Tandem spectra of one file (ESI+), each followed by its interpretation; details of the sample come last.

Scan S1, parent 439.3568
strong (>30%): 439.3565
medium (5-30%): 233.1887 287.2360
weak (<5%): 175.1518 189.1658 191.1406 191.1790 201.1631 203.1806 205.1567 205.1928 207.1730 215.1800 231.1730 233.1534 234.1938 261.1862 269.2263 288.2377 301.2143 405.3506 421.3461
The ion is C30H47O2+. It comes off at 549 s.
Peak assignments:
439.3565 precursor
421.3461 C30H45O+ loss of H2O
287.2360 C20H31O+
269.2263 C20H29+
233.1887 C16H25O+
233.1534 C15H21O2+
215.1800 C16H23+
201.1631 C15H21+
191.1790 C14H23+

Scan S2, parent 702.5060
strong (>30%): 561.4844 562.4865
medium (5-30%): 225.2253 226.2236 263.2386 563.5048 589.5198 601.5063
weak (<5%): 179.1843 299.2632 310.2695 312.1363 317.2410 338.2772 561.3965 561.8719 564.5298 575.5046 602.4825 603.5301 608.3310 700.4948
PE 33:2, C38H72NO8P, [M+H]+; phosphatidylethanolamine by its class-specific fragments. It comes off at 725 s.
Peak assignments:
563.5048 C36H67O4+
312.1363 C15H23NO4P+

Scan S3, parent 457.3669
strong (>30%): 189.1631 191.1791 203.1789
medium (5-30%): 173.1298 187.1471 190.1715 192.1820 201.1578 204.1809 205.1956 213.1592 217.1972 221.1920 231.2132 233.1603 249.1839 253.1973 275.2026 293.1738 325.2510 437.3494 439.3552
The ion is C30H49O3+. It comes off at 463 s.
Peak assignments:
439.3552 C30H47O2+ loss of H2O
325.2510 C23H33O+
249.1839 C16H25O2+
205.1956 C15H25+
203.1789 C15H23+
191.1791 C14H23+
190.1715 C14H22+•
189.1631 C14H21+
187.1471 C14H19+
Candidates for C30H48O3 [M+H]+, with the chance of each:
Katonic acid, CC1(C(=O)O)CCC2(C)CCC3(C)C(=CCC4C5(C)CCC(O)C(C)(C)C5CCC43C)C2C1: 0.21
Oleanolic acid, CC1(C)CCC2(C(=O)O)CCC3(C)C(=CCC4C5(C)CCC(O)C(C)(C)C5CCC43C)C2C1: 0.11
other: 0.68

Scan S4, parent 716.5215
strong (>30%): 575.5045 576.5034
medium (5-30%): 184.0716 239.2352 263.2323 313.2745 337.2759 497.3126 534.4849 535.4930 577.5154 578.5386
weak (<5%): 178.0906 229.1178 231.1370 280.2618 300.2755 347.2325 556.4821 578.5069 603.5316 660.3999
The ion is C39H75NO8P+. It comes off at 510 s.
Peak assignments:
575.5045 C37H67O4+
556.4821 C33H67NO3P+
337.2759 C24H35N+•
313.2745 C19H37O3+

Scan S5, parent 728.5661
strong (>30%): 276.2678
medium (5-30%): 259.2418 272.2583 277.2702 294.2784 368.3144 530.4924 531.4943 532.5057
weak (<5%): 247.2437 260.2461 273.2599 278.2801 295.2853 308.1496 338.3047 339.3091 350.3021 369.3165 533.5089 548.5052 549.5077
Lipid HexCer 35:2;O3 (C41H77NO9, [M+H]+); chains and positions are not fixed. It comes off at 582 s.
Peak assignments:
548.5052 C35H66NO3+
532.5057 C35H66NO2+
530.4924 C35H64NO2+
368.3144 C22H42NO3+
294.2784 C19H36NO+
276.2678 C19H34N+
272.2583 C16H34NO2+
259.2418 C19H31+

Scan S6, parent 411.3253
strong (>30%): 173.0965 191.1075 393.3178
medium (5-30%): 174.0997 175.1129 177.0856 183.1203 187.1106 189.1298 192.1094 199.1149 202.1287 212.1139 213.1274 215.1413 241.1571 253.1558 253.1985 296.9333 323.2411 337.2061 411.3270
The ion is C28H43O2+. It comes off at 510 s.
Peak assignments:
411.3270 precursor
213.1274 C15H17O+
191.1075 C12H15O2+
187.1106 C13H15O+
173.0965 C12H13O+
Candidates, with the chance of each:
Ergosterol peroxide, CC(C)C(C)C=CC(C)C1CCC2C1(C)CCC1C23C=CC2(CC(O)CCC12C)OO3 as [M+H-H2O]+: 0.30
3beta,5alpha-dihydroxyergosta-7,22-dien-6-one, CC(C)C(C)C=CC(C)C1CCC2C3=CC(=O)C4(O)CC(O)CCC4(C)C3CCC21C as [M+H-H2O]+: 0.08
(6alpha,22E)-6-Hydroxy-4,7,22-ergostatrien-3-one, CC(C)C(C)C=CC(C)C1CCC2C3=CC(O)C4=CC(=O)CCC4(C)C3CCC21C as [M+H]+: 0.06
other: 0.56

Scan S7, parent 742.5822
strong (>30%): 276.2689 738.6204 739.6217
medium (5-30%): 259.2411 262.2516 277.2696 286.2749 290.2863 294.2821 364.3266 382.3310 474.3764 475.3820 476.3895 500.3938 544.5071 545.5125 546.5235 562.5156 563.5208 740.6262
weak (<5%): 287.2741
Lipid HexCer 36:2;O3 (C42H79NO9, [M+H]+); chains and positions are not fixed. It comes off at 596 s.
Peak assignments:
563.5208 C40H67O+
546.5235 C36H68NO2+
544.5071 C36H66NO2+
500.3938 C28H54NO6+
474.3764 C26H52NO6+
382.3310 C23H44NO3+
287.2741 C21H35+
286.2749 C17H36NO2+
276.2689 C19H34N+
262.2516 C18H32N+
259.2411 C19H31+

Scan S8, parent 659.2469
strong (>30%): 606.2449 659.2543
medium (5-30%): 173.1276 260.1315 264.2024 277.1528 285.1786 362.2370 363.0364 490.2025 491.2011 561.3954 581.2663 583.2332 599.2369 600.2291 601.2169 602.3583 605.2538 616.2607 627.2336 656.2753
Unknown. It comes off at 488 s.

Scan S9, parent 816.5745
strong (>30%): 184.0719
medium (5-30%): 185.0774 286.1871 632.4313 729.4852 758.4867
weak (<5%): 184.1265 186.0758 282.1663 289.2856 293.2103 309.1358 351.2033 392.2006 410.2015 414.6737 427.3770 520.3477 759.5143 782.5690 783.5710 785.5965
The ion is C44H83NO10P+. Class: Glycerophospholipids. It comes off at 544 s.
Peak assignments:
184.0719 C9H12O4+•

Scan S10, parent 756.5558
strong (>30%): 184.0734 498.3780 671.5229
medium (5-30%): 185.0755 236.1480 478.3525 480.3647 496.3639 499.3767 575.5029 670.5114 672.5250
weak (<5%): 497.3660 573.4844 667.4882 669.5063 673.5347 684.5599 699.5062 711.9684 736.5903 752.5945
phosphatidylcholine; PC 34:3; C42H78NO8P; [M+H]+. It comes off at 514 s.
Peak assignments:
575.5029 C37H67O4+
573.4844 C37H65O4+
499.3767 C25H56O7P+
478.3525 C28H48NO5+
236.1480 C10H22NO5+
184.0734 C5H15NO4P+

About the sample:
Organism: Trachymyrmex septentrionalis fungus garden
Mass spectrometer: maXis
Study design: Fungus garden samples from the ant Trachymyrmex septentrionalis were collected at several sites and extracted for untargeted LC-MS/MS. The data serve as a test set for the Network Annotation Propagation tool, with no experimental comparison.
Extract: dichloromethane/methanol
Method: C18 reversed phase, ESI, maXis Q-TOF
Material: fungus garden
Title: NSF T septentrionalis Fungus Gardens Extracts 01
